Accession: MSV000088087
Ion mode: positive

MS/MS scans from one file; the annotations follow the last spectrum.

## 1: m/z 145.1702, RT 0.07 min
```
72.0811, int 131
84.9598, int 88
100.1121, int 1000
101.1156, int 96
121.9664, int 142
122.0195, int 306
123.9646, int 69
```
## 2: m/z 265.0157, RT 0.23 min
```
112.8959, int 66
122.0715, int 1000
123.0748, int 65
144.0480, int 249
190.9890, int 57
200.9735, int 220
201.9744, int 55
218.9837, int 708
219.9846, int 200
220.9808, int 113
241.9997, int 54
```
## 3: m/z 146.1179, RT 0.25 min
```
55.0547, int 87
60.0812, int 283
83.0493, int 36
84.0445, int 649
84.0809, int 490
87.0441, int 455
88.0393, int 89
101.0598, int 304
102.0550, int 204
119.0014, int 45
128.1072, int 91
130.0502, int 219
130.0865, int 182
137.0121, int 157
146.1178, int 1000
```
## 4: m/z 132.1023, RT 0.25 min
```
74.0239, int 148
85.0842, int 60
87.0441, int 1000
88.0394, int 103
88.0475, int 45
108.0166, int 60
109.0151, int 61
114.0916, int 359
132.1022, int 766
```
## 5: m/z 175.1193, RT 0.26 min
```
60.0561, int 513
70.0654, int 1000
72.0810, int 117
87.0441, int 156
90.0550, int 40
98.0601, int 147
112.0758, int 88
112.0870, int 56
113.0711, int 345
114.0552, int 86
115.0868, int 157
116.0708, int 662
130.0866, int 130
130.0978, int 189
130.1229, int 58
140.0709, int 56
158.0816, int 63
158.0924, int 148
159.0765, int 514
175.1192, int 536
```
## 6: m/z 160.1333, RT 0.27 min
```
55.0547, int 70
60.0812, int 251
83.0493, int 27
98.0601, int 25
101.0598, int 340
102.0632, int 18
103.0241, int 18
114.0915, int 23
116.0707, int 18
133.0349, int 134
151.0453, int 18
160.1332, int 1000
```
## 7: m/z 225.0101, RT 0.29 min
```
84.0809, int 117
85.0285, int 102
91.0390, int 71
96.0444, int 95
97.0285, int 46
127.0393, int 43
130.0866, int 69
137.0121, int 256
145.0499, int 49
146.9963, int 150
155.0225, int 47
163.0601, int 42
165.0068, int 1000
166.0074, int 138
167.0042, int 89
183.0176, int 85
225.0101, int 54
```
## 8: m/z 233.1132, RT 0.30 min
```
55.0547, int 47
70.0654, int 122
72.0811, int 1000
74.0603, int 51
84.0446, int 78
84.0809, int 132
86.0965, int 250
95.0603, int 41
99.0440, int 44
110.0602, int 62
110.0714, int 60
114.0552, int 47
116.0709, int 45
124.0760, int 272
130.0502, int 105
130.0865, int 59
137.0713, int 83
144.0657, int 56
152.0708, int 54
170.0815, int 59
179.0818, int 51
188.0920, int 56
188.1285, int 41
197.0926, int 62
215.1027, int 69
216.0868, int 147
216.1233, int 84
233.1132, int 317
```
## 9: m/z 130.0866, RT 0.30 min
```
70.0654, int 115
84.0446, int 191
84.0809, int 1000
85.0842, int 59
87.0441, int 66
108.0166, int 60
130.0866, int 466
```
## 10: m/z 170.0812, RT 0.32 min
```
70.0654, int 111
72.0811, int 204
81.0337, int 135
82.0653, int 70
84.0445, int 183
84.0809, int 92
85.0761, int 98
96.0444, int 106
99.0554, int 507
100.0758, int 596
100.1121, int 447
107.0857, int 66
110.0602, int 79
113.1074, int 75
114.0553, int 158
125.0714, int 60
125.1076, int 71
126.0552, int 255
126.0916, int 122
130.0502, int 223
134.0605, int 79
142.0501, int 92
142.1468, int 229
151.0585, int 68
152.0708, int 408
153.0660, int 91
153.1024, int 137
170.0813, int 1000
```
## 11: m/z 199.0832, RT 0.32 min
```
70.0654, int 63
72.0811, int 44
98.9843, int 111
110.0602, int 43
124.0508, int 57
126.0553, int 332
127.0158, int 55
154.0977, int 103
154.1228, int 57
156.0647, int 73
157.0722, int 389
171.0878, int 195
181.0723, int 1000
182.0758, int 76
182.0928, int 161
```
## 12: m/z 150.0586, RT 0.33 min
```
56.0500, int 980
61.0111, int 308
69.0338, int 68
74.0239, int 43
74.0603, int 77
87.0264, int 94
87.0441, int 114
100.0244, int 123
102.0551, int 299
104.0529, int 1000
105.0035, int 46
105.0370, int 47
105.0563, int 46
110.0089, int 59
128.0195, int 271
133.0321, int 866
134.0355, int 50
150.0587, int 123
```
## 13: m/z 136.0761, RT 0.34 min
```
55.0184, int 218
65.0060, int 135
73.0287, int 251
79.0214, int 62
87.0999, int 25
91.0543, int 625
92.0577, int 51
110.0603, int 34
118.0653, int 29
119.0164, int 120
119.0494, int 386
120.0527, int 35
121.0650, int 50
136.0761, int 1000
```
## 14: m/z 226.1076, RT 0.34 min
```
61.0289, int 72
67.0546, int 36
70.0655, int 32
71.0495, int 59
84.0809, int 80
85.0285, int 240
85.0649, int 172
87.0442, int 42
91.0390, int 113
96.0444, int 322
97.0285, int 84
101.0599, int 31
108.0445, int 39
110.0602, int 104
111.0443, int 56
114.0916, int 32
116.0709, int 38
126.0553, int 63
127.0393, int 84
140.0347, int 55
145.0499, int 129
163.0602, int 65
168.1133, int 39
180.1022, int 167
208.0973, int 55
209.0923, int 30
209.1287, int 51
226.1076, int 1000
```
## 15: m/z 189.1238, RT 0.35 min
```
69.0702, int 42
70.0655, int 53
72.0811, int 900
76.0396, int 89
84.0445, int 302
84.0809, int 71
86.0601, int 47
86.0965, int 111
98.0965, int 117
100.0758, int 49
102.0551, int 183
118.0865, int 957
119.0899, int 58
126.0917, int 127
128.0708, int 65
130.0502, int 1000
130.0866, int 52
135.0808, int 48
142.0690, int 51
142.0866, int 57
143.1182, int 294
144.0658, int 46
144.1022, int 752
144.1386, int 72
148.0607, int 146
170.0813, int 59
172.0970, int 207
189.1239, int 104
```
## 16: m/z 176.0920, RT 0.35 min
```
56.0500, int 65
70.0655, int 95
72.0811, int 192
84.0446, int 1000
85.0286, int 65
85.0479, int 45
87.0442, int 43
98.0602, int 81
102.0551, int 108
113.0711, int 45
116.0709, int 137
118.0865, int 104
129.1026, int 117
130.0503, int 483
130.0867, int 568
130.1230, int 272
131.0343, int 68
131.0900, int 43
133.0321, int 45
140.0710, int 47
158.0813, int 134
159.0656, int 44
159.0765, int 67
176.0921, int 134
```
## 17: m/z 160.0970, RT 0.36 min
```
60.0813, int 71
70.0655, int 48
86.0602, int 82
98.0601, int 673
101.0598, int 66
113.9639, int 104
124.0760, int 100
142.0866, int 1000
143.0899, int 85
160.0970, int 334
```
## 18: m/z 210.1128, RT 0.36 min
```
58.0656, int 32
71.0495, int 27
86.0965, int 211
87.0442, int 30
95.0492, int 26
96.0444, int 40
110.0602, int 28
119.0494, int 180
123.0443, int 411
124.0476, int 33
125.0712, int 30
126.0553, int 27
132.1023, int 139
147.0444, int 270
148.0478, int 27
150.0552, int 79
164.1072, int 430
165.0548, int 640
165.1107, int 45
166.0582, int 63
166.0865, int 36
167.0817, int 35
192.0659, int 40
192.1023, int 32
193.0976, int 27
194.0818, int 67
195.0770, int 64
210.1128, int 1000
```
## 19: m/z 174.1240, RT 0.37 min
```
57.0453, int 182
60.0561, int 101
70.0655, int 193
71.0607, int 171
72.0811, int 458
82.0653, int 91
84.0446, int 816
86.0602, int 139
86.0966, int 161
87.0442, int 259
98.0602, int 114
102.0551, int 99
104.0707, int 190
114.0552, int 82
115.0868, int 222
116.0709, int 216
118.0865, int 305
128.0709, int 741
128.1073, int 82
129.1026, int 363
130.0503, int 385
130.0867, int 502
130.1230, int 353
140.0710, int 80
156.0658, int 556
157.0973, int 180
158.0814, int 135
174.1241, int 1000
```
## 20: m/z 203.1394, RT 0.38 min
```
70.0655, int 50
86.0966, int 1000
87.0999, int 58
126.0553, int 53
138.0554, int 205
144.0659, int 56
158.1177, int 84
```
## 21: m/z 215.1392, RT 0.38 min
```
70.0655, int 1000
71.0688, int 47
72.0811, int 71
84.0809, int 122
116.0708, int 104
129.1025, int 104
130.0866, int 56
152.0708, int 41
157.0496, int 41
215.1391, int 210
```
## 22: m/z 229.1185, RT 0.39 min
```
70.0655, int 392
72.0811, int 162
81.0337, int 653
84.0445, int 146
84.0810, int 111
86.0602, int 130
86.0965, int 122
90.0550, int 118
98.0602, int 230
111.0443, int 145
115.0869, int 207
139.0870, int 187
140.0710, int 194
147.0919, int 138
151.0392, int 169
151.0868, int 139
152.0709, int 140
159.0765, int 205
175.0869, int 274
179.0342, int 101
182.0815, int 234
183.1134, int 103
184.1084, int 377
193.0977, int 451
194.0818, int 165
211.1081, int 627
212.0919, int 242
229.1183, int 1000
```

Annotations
1 (145.1702): C8H21N2+; most likely C8H20N2 as [M+H]+. No structure assigned. Class: Organonitrogen compounds.
Annotated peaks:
- 100.1121: C6H14N+
- 72.0811: C4H10N+
2 (265.0157): Not annotated.
3 (146.1179): Ion formula C7H16NO2+; adduct and structure open. Confidence 1.00.
Annotated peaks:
- 146.1178: C7H16NO2+ precursor
- 130.0865: C6H12NO2+
- 128.1072: C7H14NO+
- 102.0550: C4H8NO2+
- 101.0598: C5H9O2+
- 88.0393: C3H6NO2+
- 87.0441: C4H7O2+
- 84.0809: C5H10N+
- 84.0445: C4H6NO+
- 83.0493: C5H7O+
- 60.0812: C3H10N+
- 55.0547: C4H7+
4 (132.1023): C6H14NO2+; most likely C6H13NO2 as [M+H]+. No structure assigned.
Structure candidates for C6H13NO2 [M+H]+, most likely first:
- 50% 4-(dimethylamino)butanoic acid, CN(C)CCCC(=O)O
- 50% not listed
Annotated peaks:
- 132.1022: C6H14NO2+ precursor
- 114.0916: C6H12NO+
- 88.0394: C3H6NO2+
- 87.0441: C4H7O2+
- 74.0239: C2H4NO2+
5 (175.1193): Best structure, with high confidence: Arginine, NC(N)=NCCCC(N)C(=O)O (C6H14N4O2, [M+H]+). Class: Carboxylic acids and derivatives.
Structure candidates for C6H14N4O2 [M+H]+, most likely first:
- 91% Arginine, NC(N)=NCCCC(N)C(=O)O
- 9% not listed
Annotated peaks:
- 175.1192: C6H15N4O2+ precursor
- 158.0924: C6H12N3O2+
- 130.0978: C5H12N3O+
- 116.0708: C5H10NO2+
- 115.0868: C5H11N2O+
- 114.0552: C5H8NO2+
- 113.0711: C5H9N2O+
- 112.0870: C5H10N3+
- 98.0601: C5H8NO+
- 90.0550: C3H8NO2+
- 87.0441: C4H7O2+
- 72.0810: C4H10N+
- 70.0654: C4H8N+
6 (160.1333): Ion formula C8H18NO2+; adduct and structure open. Confidence 1.00.
Annotated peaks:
- 160.1332: C8H18NO2+ precursor
- 116.0707: C5H10NO2+
- 114.0915: C6H12NO+
- 101.0598: C5H9O2+
- 98.0601: C5H8NO+
- 83.0493: C5H7O+
- 60.0812: C3H10N+
- 55.0547: C4H7+
7 (225.0101): C7H10KN2O2S+; most likely C7H10N2O2S as [M+K]+. No structure assigned. Class: Benzene and substituted derivatives.
Structure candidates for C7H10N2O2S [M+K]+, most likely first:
- 32% Mafenide, NCc1ccc(S(N)(=O)=O)cc1
- 3% 5-ethyl-5-methyl-2-sulfanylidene-1,3-diazinane-4,6-dione, CCC1(C)C(=O)NC(=S)NC1=O
- 65% not listed
Annotated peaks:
- 225.0101: C7H10KN2O2S+ precursor
- 167.0042: C5H8KN2S+
- 165.0068: C5H6KN2O2+
- 155.0225: C4H8KN2O2+
- 146.9963: C5H4KN2O+
- 137.0121: C4H6KN2O+
- 97.0285: C5H5O2+
- 96.0444: C5H6NO+
- 85.0285: C4H5O2+
- 84.0809: C5H10N+
8 (233.1132): C9H17N2O5+; most likely C9H16N2O5 as [M+H]+. No structure assigned. Confidence 0.97.
Annotated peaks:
- 233.1132: C9H17N2O5+ precursor
- 216.0868: C9H14NO5+
- 215.1027: C9H15N2O4+
- 197.0926: C9H13N2O3+
- 188.0920: C8H14NO4+
- 179.0818: C9H11N2O2+
- 170.0815: C8H12NO3+
- 152.0708: C8H10NO2+
- 144.0657: C6H10NO3+
- 137.0713: C7H9N2O+
- 130.0865: C6H12NO2+
- 130.0502: C5H8NO3+
- 124.0760: C7H10NO+
- 116.0709: C5H10NO2+
- 114.0552: C5H8NO2+
- 110.0602: C6H8NO+
- 99.0440: C5H7O2+
- 95.0603: C5H7N2+
- 86.0965: C5H12N+
- 84.0809: C5H10N+
- 84.0446: C4H6NO+
- 74.0603: C3H8NO+
- 72.0811: C4H10N+
- 70.0654: C4H8N+
- 55.0547: C4H7+
9 (130.0866): Ion formula C6H12NO2+; adduct and structure open. Class: Carboxylic acids and derivatives. May be an in-source fragment. Confidence 1.00.
Annotated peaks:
- 130.0866: C6H12NO2+ precursor
- 87.0441: C4H7O2+
- 84.0809: C5H10N+
- 84.0446: C4H6NO+
- 70.0654: C4H8N+
10 (170.0812): Ion formula C8H12NO3+; adduct and structure open.
Annotated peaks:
- 170.0813: C8H12NO3+ precursor
- 152.0708: C8H10NO2+
- 142.0501: C6H8NO3+
- 134.0605: C8H8NO+
- 130.0502: C5H8NO3+
- 126.0916: C7H12NO+
- 126.0552: C6H8NO2+
- 114.0553: C5H8NO2+
- 110.0602: C6H8NO+
- 100.0758: C5H10NO+
- 96.0444: C5H6NO+
- 84.0809: C5H10N+
- 84.0445: C4H6NO+
- 82.0653: C5H8N+
- 81.0337: C5H5O+
- 72.0811: C4H10N+
- 70.0654: C4H8N+
11 (199.0832): C7H11N4O3+; most likely C7H10N4O3 as [M+H]+. No structure assigned. Confidence 0.98.
Structure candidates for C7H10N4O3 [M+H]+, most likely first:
- 35% 5-Acetylamino-6-amino-3-methyluracil, CC(=O)Nc1c(N)[nH]c(=O)n(C)c1=O
- 5% 6-Amino-5-formamido-1,3-dimethyluracil, Cn1c(N)c(NC=O)c(=O)n(C)c1=O
- 60% not listed
Annotated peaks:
- 181.0723: C7H9N4O2+
- 171.0878: C6H11N4O2+
- 157.0722: C5H9N4O2+
- 126.0553: C6H8NO2+
- 124.0508: C5H6N3O+
- 110.0602: C6H8NO+
- 72.0811: C4H10N+
- 70.0654: C4H8N+
12 (150.0586): [M+H]+, C5H11NO2S, CSCCC(N)C(=O)O, Methionine [level 2].
Annotated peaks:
- 150.0587: C5H12NO2S+ precursor
- 133.0321: C5H9O2S+
- 105.0370: C4H9OS+
- 104.0529: C4H10NS+
- 102.0551: C4H8NO2+
- 87.0264: C4H7S+
- 74.0603: C3H8NO+
- 74.0239: C2H4NO2+
- 61.0111: C2H5S+
- 56.0500: C3H6N+
13 (136.0761): Ion formula C8H10NO+; adduct and structure open. May be an in-source fragment.
Annotated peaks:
- 136.0761: C8H10NO+ precursor
- 119.0494: C8H7O+
- 118.0653: C8H8N+
- 110.0603: C6H8NO+
- 91.0543: C7H7+
- 55.0184: C3H3O+
14 (226.1076): Best formula C11H15NO4 as [M+H]+; not identified further.
Annotated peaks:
- 226.1076: C11H16NO4+ precursor
- 208.0973: C11H14NO3+
- 180.1022: C10H14NO2+
- 145.0499: C6H9O4+
- 140.0347: C6H6NO3+
- 127.0393: C6H7O3+
- 126.0553: C6H8NO2+
- 116.0709: C5H10NO2+
- 114.0916: C6H12NO+
- 111.0443: C6H7O2+
- 110.0602: C6H8NO+
- 108.0445: C6H6NO+
- 101.0599: C5H9O2+
- 97.0285: C5H5O2+
- 96.0444: C5H6NO+
- 91.0390: C3H7O3+
- 87.0442: C4H7O2+
- 85.0649: C5H9O+
- 85.0285: C4H5O2+
- 84.0809: C5H10N+
- 71.0495: C4H7O+
- 70.0655: C4H8N+
- 67.0546: C5H7+
- 61.0289: C2H5O2+
15 (189.1238): C8H17N2O3+; most likely C8H16N2O3 as [M+H]+. No structure assigned. Class: Carboxylic acids and derivatives. Confidence 0.98.
Structure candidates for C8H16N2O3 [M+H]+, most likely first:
- 15% Ala-Val, CC(N)C(=O)NC(C(=O)O)C(C)C
- 4% 2-(3-aminopropanoylamino)-3-methylbutanoic acid, CC(C)C(NC(=O)CCN)C(=O)O
- 81% not listed
Annotated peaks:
- 189.1239: C8H17N2O3+ precursor
- 172.0970: C8H14NO3+
- 144.1022: C7H14NO2+
- 144.0658: C6H10NO3+
- 143.1182: C7H15N2O+
- 142.0866: C7H12NO2+
- 130.0866: C6H12NO2+
- 130.0502: C5H8NO3+
- 128.0708: C6H10NO2+
- 126.0917: C7H12NO+
- 118.0865: C5H12NO2+
- 102.0551: C4H8NO2+
- 100.0758: C5H10NO+
- 98.0965: C6H12N+
- 86.0965: C5H12N+
- 86.0601: C4H8NO+
- 84.0809: C5H10N+
- 84.0445: C4H6NO+
- 76.0396: C2H6NO2+
- 72.0811: C4H10N+
- 70.0655: C4H8N+
- 69.0702: C5H9+
16 (176.0920): C7H14NO4+; most likely C7H13NO4 as [M+H]+. No structure assigned. Class: Carboxylic acids and derivatives. Confidence 0.98.
Structure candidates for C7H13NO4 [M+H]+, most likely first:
- 48% Poly(gamma-ethyl L-glutamate), CCOC(=O)CCC(N)C(=O)O
- 52% not listed
Annotated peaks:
- 176.0921: C7H14NO4+ precursor
- 159.0656: C7H11O4+
- 158.0813: C7H12NO3+
- 140.0710: C7H10NO2+
- 131.0343: C5H7O4+
- 130.0867: C6H12NO2+
- 130.0503: C5H8NO3+
- 118.0865: C5H12NO2+
- 116.0709: C5H10NO2+
- 102.0551: C4H8NO2+
- 98.0602: C5H8NO+
- 87.0442: C4H7O2+
- 85.0286: C4H5O2+
- 84.0446: C4H6NO+
- 72.0811: C4H10N+
- 70.0655: C4H8N+
- 56.0500: C3H6N+
17 (160.0970): Ion formula C7H14NO3+; adduct and structure open. Class: Pyrrolidines. Confidence 1.00.
Annotated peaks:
- 160.0970: C7H14NO3+ precursor
- 142.0866: C7H12NO2+
- 124.0760: C7H10NO+
- 101.0598: C5H9O2+
- 98.0601: C5H8NO+
- 86.0602: C4H8NO+
- 70.0655: C4H8N+
- 60.0813: C3H10N+
18 (210.1128): Ion formula C11H16NO3+; adduct and structure open. Class: Carboxylic acids and derivatives.
Annotated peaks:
- 210.1128: C11H16NO3+ precursor
- 194.0818: C10H12NO3+
- 192.1023: C11H14NO2+
- 166.0865: C9H12NO2+
- 165.0548: C9H9O3+
- 164.1072: C10H14NO+
- 150.0552: C8H8NO2+
- 147.0444: C9H7O2+
- 126.0553: C6H8NO2+
- 123.0443: C7H7O2+
- 119.0494: C8H7O+
- 110.0602: C6H8NO+
- 96.0444: C5H6NO+
- 95.0492: C6H7O+
- 87.0442: C4H7O2+
- 86.0965: C5H12N+
- 71.0495: C4H7O+
- 58.0656: C3H8N+
19 (174.1240): C7H16N3O2+; most likely C7H15N3O2 as [M+H]+. No structure assigned.
Structure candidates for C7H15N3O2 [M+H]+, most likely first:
- 21% CN=C(NC)NCCCC(=O)O (in silico)
- 79% not listed
Annotated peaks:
- 174.1241: C7H16N3O2+ precursor
- 157.0973: C7H13N2O2+
- 130.0867: C6H12NO2+
- 129.1026: C6H13N2O+
- 128.0709: C6H10NO2+
- 118.0865: C5H12NO2+
- 116.0709: C5H10NO2+
- 115.0868: C5H11N2O+
- 114.0552: C5H8NO2+
- 104.0707: C4H10NO2+
- 102.0551: C4H8NO2+
- 98.0602: C5H8NO+
- 87.0442: C4H7O2+
- 86.0966: C5H12N+
- 86.0602: C4H8NO+
- 84.0446: C4H6NO+
- 82.0653: C5H8N+
- 72.0811: C4H10N+
- 71.0607: C3H7N2+
- 70.0655: C4H8N+
- 57.0453: C2H5N2+
20 (203.1394): C9H19N2O3+; most likely C9H18N2O3 as [M+H]+. No structure assigned. Confidence 0.97.
Structure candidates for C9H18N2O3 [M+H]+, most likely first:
- 22% Leu-ala, CC(C)CC(N)C(=O)NC(C)C(=O)O
- 6% H-ile-ala-oh, CCC(C)C(N)C(=O)NC(C)C(=O)O
- 72% not listed
Annotated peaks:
- 158.1177: C8H16NO2+
- 144.0659: C6H10NO3+
- 126.0553: C6H8NO2+
- 86.0966: C5H12N+
- 70.0655: C4H8N+
21 (215.1392): C10H19N2O3+; most likely C10H18N2O3 as [M+H]+. No structure assigned. Class: Carboxylic acids and derivatives. Confidence 0.98.
Structure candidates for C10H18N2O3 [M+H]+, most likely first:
- 16% H-Pro-Val-OH, CC(C)C(NC(=O)C1CCCN1)C(=O)O
- 84% not listed
Annotated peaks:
- 215.1391: C10H19N2O3+ precursor
- 152.0708: C8H10NO2+
- 130.0866: C6H12NO2+
- 129.1025: C6H13N2O+
- 116.0708: C5H10NO2+
- 84.0809: C5H10N+
- 72.0811: C4H10N+
- 70.0655: C4H8N+
22 (229.1185): Ion formula C10H17N2O4+; adduct and structure open. Confidence 0.97.
Annotated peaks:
- 229.1183: C10H17N2O4+ precursor
- 212.0919: C10H14NO4+
- 211.1081: C10H15N2O3+
- 194.0818: C10H12NO3+
- 193.0977: C10H13N2O2+
- 183.1134: C9H15N2O2+
- 182.0815: C9H12NO3+
- 175.0869: C10H11N2O+
- 159.0765: C6H11N2O3+
- 152.0709: C8H10NO2+
- 151.0868: C8H11N2O+
- 151.0392: C8H7O3+
- 147.0919: C9H11N2+
- 140.0710: C7H10NO2+
- 139.0870: C7H11N2O+
- 115.0869: C5H11N2O+
- 111.0443: C6H7O2+
- 98.0602: C5H8NO+
- 90.0550: C3H8NO2+
- 86.0965: C5H12N+
- 86.0602: C4H8NO+
- 84.0810: C5H10N+
- 84.0445: C4H6NO+
- 81.0337: C5H5O+
- 72.0811: C4H10N+
- 70.0655: C4H8N+
